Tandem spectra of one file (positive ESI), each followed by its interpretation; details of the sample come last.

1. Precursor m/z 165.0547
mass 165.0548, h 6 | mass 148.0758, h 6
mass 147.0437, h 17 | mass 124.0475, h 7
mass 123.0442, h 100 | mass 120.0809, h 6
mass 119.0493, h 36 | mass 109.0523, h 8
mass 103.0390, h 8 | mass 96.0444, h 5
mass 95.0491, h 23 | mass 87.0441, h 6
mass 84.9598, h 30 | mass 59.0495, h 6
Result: The ion is C9H9O3+. Confidence 1.00. Elutes at 0.4 min.
Annotated peaks: 165.0548: precursor; 147.0437: C9H7O2+ (H2O lost); 123.0442: C7H7O2+ (C2H2O lost); 119.0493: C8H7O+ (CH2O2 lost); 95.0491: C6H7O+ (C3H2O2 lost)

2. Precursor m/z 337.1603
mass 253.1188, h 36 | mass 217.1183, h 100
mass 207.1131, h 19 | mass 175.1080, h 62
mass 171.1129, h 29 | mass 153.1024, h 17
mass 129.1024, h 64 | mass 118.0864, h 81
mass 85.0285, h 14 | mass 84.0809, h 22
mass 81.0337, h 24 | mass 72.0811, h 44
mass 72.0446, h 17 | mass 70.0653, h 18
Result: Ion C13H25N2O8+, likely [M+H]+ of C13H24N2O8; structure open. Likely class: Carboxylic acids and derivatives. Confidence 0.97. Elutes at 0.4 min.
Annotated peaks: 253.1188: C12H17N2O4+ (CH8O4 lost); 217.1183: C9H17N2O4+ (C4H8O4 lost); 207.1131: C11H15N2O2+ (C2H10O6 lost); 175.1080: C7H15N2O3+ (C6H10O5 lost); 171.1129: C8H15N2O2+ (C5H10O6 lost); 153.1024: C8H13N2O+ (C5H12O7 lost); 129.1024: C6H13N2O+; 118.0864: C5H12NO2+; 85.0285: C4H5O2+; 84.0809: C5H10N+; 81.0337: C5H5O+; 72.0811: C4H10N+; 72.0446: C3H6NO+; 70.0653: C4H8N+
Chance of each structure for C13H24N2O8 [M+H]+: CC(C)C(NC(=O)CNC1OC(CO)C(O)C(O)C1O)C(=O)O (in silico) (0.08); CC(C)C(NC(=O)CNC(C=O)C(O)C(O)C(O)CO)C(=O)O (in silico) (0.03); CC(C)C(NC(=O)CNC1C(O)OC(CO)C(O)C1O)C(=O)O (in silico) (0.03); other (0.86)

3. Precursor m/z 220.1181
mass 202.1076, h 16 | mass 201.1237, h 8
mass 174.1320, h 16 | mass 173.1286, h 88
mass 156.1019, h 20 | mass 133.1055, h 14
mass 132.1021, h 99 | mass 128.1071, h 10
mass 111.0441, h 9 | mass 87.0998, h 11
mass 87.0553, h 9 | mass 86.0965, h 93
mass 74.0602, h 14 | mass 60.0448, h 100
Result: Level 3: related to the [M+H]+ ion of Ser-Ile, CCC(C)C(NC(=O)C(N)CO)C(=O)O, with +O -HN (+0.9840 Da). 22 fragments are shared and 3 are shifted. That gives C9H17NO5 ([M+H]+). Most simply NH replaced by O (such as amide to acid), position undetermined. The link is tentative. Elutes at 0.5 min.
Annotated peaks: 202.1076: C9H16NO4+ (H2O lost); 156.1019: C8H14NO2+ (CH2O2 + H2O lost); 132.1021: C6H14NO2+ (C3H4O3 lost); 128.1071: C7H14NO+ (C2H4O4 lost); 86.0965: C5H12N+ (C4H6O5 lost); 74.0602: C3H8NO+ (C6H10O4 lost); 60.0448: C2H6NO+ (C7H12O4 lost)

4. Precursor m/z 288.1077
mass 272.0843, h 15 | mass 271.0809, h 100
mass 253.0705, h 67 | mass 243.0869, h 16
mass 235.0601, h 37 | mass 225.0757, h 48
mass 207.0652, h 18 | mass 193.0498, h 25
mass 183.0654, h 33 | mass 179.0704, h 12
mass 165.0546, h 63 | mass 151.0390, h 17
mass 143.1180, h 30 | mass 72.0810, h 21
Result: The ion is C12H18NO7+. Confidence 0.99. Elutes at 0.9 min.
Annotated peaks: 271.0809: C12H15O7+ (NH3 lost); 253.0705: C12H13O6+ (H2O + NH3 lost); 243.0869: C11H15O6+ (CH3NO lost); 235.0601: C12H11O5+ (2 H2O + NH3 lost); 225.0757: C11H13O5+ (CH5NO2 lost); 207.0652: C11H11O4+ (CH7NO3 lost); 193.0498: C10H9O4+ (C2H9NO3 lost); 183.0654: C9H11O4+ (C3H7NO3 lost); 179.0704: C10H11O3+ (C2H7NO4 lost); 165.0546: C9H9O3+ (C3H9NO4 lost); 151.0390: C8H7O3+ (C4H11NO4 lost)

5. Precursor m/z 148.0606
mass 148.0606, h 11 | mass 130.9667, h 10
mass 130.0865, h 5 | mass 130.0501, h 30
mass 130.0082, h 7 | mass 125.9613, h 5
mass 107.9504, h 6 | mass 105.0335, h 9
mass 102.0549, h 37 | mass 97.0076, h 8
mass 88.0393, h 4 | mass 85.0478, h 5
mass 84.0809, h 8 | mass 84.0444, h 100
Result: The ion is C5H10NO4+. Likely class: Carboxylic acids and derivatives. Possibly formed in the source. Confidence 1.00. Elutes at 1.0 min.
Annotated peaks: 148.0606: precursor; 130.0501: C5H8NO3+ (H2O lost); 102.0549: C4H8NO2+ (CH2O2 lost); 88.0393: C3H6NO2+ (C2H4O2 lost); 84.0444: C4H6NO+ (CH2O2 + H2O lost)

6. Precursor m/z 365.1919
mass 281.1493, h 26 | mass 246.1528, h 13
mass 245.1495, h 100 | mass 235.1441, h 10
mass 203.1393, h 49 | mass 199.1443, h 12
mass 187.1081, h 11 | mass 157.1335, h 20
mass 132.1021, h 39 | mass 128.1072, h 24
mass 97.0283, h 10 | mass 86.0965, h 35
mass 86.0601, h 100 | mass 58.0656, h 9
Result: Ion C15H29N2O8+, likely [M+H]+ of C15H28N2O8; structure open. Likely class: Carboxylic acids and derivatives. Confidence 0.93. Elutes at 1.1 min.
Annotated peaks: 281.1493: C14H21N2O4+ (CH8O4 lost); 245.1495: C11H21N2O4+ (C4H8O4 lost); 235.1441: C13H19N2O2+ (C2H10O6 lost); 203.1393: C9H19N2O3+ (C6H10O5 lost); 199.1443: C10H19N2O2+ (C5H10O6 lost); 187.1081: C8H15N2O3+ (C7H14O5 lost); 157.1335: C8H17N2O+; 132.1021: C6H14NO2+; 128.1072: C7H14NO+; 97.0283: C5H5O2+; 86.0965: C5H12N+; 86.0601: C4H8NO+; 58.0656: C3H8N+

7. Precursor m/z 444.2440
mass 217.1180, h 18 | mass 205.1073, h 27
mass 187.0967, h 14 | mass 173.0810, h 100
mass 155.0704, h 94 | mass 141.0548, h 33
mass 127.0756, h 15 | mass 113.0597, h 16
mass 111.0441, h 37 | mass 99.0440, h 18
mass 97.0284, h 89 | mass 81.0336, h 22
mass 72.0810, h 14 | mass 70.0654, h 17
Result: Ion C18H38NO11+, likely [M+NH4]+ of C18H34O11; structure open. Likely class: Organooxygen compounds. Confidence 0.94. Elutes at 2.0 min.
Annotated peaks: 205.1073: C9H17O5+; 187.0967: C9H15O4+; 173.0810: C8H13O4+; 155.0704: C8H11O3+; 141.0548: C7H9O3+; 127.0756: C7H11O2+; 113.0597: C6H9O2+; 111.0441: C6H7O2+; 99.0440: C5H7O2+; 97.0284: C5H5O2+; 81.0336: C5H5O+
Chance of each structure for C18H34O11 [M+NH4]+: COCC1OC(OC2C(COC)OC(O)C(OC)C2OC)C(OC)C(OC)C1O (0.27); COCC1OC(OC2C(CO)OC(O)C(OC)C2OC)C(OC)C(OC)C1OC (0.06); other (0.67)

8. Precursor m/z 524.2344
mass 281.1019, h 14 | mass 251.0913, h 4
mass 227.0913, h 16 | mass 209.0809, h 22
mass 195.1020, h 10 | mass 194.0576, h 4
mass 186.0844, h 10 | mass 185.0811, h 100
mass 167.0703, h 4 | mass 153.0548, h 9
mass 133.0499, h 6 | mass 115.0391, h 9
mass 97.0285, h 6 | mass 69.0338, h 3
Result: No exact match. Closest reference: Kelampayoside A, COc1cc(OC2OC(COC3OCC(O)(CO)C3O)C(O)C(O)C2O)cc(OC)c1OC ([M+NH4]+ 496.2025), shifted by +28.0313 (+C2H4). (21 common, 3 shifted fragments) So [M+NH4]+ of C22H34O13. The link is tentative. Elutes at 2.2 min.
Annotated peaks: 281.1019: C14H17O6+; 251.0913: C13H15O5+; 227.0913: C11H15O5+; 209.0809: C11H13O4+; 195.1020: C11H15O3+; 185.0811: C9H13O4+; 167.0703: C9H11O3+; 153.0548: C8H9O3+; 133.0499: C5H9O4+; 115.0391: C5H7O3+; 97.0285: C5H5O2+; 69.0338: C4H5O+

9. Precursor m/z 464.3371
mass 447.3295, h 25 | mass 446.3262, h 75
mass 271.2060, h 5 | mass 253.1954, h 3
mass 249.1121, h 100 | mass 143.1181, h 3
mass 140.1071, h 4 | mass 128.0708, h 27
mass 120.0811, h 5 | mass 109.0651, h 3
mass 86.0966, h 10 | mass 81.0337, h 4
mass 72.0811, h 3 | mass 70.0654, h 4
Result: Best ion formula, uncertain: C27H46NO5+. Likely class: Steroids and steroid derivatives. Confidence 0.88. Elutes at 2.8 min.
Annotated peaks: 446.3262: C27H44NO4+ (H2O lost); 271.2060: C19H27O+ (C8H19NO4 lost); 249.1121: C14H17O4+; 128.0708: C6H10NO2+; 120.0811: C8H10N+; 86.0966: C5H12N+
Chance of each structure for C27H45NO5 [M+H]+: CC1CCC2N(C1)CC1C(C(O)CC3(O)C1CC1C3CC(O)C3CC(O)CCC31C)C2(C)O (0.19); other (0.81)

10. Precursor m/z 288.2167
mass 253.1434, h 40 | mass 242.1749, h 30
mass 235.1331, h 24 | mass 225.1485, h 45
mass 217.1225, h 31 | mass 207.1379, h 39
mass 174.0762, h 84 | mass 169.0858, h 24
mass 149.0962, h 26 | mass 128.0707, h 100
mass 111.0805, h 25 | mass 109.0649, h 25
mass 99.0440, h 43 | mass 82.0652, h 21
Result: The ion is C15H30NO4+. Confidence 0.95. Elutes at 3.0 min.
Annotated peaks: 242.1749: C13H24NO3+ (C2H6O lost); 225.1485: C13H21O3+ (C2H9NO lost); 207.1379: C13H19O2+ (C2H11NO2 lost); 174.0762: C7H12NO4+ (C8H18 lost); 149.0962: C10H13O+ (C5H17NO3 lost); 111.0805: C7H11O+ (C8H19NO3 lost); 109.0649: C7H9O+ (C8H21NO3 lost); 99.0440: C5H7O2+ (C10H23NO2 lost)

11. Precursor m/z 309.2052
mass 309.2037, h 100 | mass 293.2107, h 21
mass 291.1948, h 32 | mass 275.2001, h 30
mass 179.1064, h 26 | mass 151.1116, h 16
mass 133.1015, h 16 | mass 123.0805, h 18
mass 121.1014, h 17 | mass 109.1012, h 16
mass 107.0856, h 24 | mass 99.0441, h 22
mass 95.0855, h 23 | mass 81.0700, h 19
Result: Unknown. Elutes at 4.4 min.

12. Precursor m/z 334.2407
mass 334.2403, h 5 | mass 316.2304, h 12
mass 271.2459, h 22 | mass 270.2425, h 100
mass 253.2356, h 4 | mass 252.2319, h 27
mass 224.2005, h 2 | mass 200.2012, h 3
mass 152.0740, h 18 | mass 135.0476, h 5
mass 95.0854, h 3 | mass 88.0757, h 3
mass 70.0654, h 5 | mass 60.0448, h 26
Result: Ion C17H36NO3S+, likely [M+H]+ of C17H35NO3S; structure open. Confidence 0.95. Elutes at 4.5 min.
Annotated peaks: 334.2403: precursor; 316.2304: C17H34NO2S+ (H2O lost); 270.2425: C16H32NO2+ (CH4OS lost); 252.2319: C16H30NO+ (CH6O2S lost); 152.0740: C5H14NO2S+ (C12H22O lost); 135.0476: C5H11O2S+ (C12H25NO lost); 70.0654: C4H8N+; 60.0448: C2H6NO+
Chance of each structure for C17H35NO3S [M+H]+: CCCCCCCCCCCC(=O)NC(CO)CCS(C)=O (in silico) (0.19); other (0.81)

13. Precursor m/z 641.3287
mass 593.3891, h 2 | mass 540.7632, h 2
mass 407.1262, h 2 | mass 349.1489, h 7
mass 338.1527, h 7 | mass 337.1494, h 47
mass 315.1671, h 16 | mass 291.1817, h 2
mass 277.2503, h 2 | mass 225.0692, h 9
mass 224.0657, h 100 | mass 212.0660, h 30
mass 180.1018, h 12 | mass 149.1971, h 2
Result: Unknown. Elutes at 4.5 min.

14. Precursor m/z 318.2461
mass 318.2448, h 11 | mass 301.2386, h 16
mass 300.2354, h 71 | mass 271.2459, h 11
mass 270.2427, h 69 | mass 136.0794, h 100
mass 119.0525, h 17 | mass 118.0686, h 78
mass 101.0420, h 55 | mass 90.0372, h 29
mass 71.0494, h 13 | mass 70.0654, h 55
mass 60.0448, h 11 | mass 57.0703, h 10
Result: Ion C17H36NO2S+, likely [M+H]+ of C17H35NO2S; structure open. Confidence 0.99. Elutes at 5.4 min.
Annotated peaks: 318.2448: precursor; 300.2354: C17H34NOS+ (H2O lost); 270.2427: C16H32NO2+ (CH4S lost); 136.0794: C5H14NOS+ (C12H22O lost); 119.0525: C5H11OS+ (C12H25NO lost); 118.0686: C5H12NS+; 101.0420: C5H9S+; 90.0372: C3H8NS+; 71.0494: C4H7O+; 70.0654: C4H8N+; 60.0448: C2H6NO+; 57.0703: C4H9+
Chance of each structure for C17H35NO2S [M+H]+: N-(1-hydroxy-4-methylsulfanylbutan-2-yl)dodecanamide, CCCCCCCCCCCC(=O)NC(CO)CCSC (0.23); other (0.77)

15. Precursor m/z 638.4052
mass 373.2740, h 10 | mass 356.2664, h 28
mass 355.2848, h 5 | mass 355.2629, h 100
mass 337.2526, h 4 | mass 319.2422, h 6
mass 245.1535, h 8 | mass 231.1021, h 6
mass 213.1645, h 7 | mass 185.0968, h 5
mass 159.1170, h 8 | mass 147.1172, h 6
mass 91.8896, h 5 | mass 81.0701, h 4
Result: Ion C38H56NO7+, likely [M+NH4]+ of C38H52O7; structure open. Confidence 0.92. Elutes at 6.2 min.
Annotated peaks: 373.2740: C24H37O3+; 355.2848: C21H39O4+; 355.2629: C24H35O2+; 337.2526: C24H33O+; 319.2422: C24H31+; 245.1535: C16H21O2+; 231.1021: C14H15O3+; 213.1645: C16H21+; 185.0968: C13H13O+; 159.1170: C12H15+; 147.1172: C11H15+; 81.0701: C6H9+
Chance of each structure for C38H52O7 [M+NH4]+: COc1ccc2cc(C(C)C(=O)OC3CCC4(C)C(C3)CC(O)C3C4CC(O)C4(C)C(C(C)CCC(=O)O)CCC34)ccc2c1 (in silico) (0.19); other (0.81)

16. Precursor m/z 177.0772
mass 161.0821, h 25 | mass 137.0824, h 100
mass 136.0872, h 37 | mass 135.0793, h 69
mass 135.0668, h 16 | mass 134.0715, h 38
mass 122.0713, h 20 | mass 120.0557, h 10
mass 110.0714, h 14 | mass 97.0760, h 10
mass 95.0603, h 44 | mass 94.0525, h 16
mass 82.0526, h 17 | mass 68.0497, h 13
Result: Best ion formula, uncertain: C8H9N4O+. Confidence 0.85. Elutes at 7.4 min.
Annotated peaks: 135.0793: C7H9N3+•; 135.0668: C6H7N4+ (C2H2O lost); 134.0715: C7H8N3+ (HNCO lost); 122.0713: C6H8N3+ (C2HNO lost); 120.0557: C6H6N3+ (C2H3NO lost); 110.0714: C5H8N3+ (C3HNO lost); 95.0603: C5H7N2+ (C3H2N2O lost); 94.0525: C5H6N2+•; 68.0497: C4H6N+ (C4H3N3O lost)

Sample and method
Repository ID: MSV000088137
